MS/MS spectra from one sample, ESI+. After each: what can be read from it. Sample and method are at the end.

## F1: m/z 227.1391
227.139 <10> [C11H19N2O3+ precursor], 181.134 <5> [C10H17N2O+ (CH2O2 lost)], 163.847 <3>, 153.138 <4> [C9H17N2+ (C2H2O3 lost)], 136.112 <4> [C9H14N+ (C2H5NO3 lost)], 114.091 <8> [C6H12NO+], 114.055 <18> [C5H8NO2+], 100.112 <6>, 93.070 <2>, 86.096 <100> [C5H12N+], 86.060 <66> [C4H8NO+], 79.054 <3>, 72.044 <3>, 70.065 <12>, 69.070 <4>, 68.049 <35> [C4H6N+], 67.054 <4>, 55.054 <3>
C11H18N2O3, [M+H]+: cyclo(L-Leu-L-4-Hyp) or an isomer (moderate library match). CC(C)CC1NC(=O)C2CC(O)CN2C1=O. tR 227 s.

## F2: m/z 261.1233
170.069 <5>, 155.082 <5> [C7H11N2O2+], 154.074 <4>, 149.023 <4>, 136.076 <29> [C8H10NO+], 120.081 <100> [C8H10N+], 114.055 <14> [C5H8NO2+], 107.049 <21> [C7H7O+], 101.895 <3>, 101.088 <3>, 98.060 <10> [C5H8NO+], 91.054 <6> [C7H7+], 86.096 <21> [C5H12N+], 86.060 <34> [C4H8NO+], 84.044 <6> [C4H6NO+], 70.065 <38> [C4H8N+], 68.049 <19> [C4H6N+]
Ion formula C14H17N2O3+; adduct and structure open. tR 224 s.

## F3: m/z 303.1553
298.221 <6>, 217.885 <5>, 198.113 <9>, 170.117 <10> [C9H16NO2+], 146.096 <11> [C10H12N+], 144.102 <81> [C7H14NO2+], 134.096 <12> [C9H12N+], 132.102 <17> [C6H14NO2+], 130.050 <86> [C5H8NO3+], 105.069 <6> [C8H9+], 87.100 <17>, 86.096 <100> [C5H12N+], 84.080 <18> [C5H10N+], 84.044 <29> [C4H6NO+]
C13H23N2O6+; most likely C13H22N2O6 as [M+H]+. No structure assigned. Class: Carboxylic acids and derivatives. tR 229 s.
Structure candidates for C13H22N2O6 [M+H]+, most likely first: CC(=O)NC(CCC(=O)NC(CC(C)C)C(=O)O)C(=O)O (in silico) 0.09 | CCC(C)C(NC(=O)CCC(NC(C)=O)C(=O)O)C(=O)O (in silico) 0.03 | none of these 0.88

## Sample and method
Organism: Amycolatopsis japonicum
Mass spectrometer: Orbitrap ID-X
Preparation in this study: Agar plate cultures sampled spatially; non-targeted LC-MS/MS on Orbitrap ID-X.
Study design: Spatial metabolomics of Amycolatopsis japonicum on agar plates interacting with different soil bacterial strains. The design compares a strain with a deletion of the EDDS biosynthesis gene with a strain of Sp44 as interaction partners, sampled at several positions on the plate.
This injection: genotype: EDDS gene deletion mutant; setting: agar plate
Project: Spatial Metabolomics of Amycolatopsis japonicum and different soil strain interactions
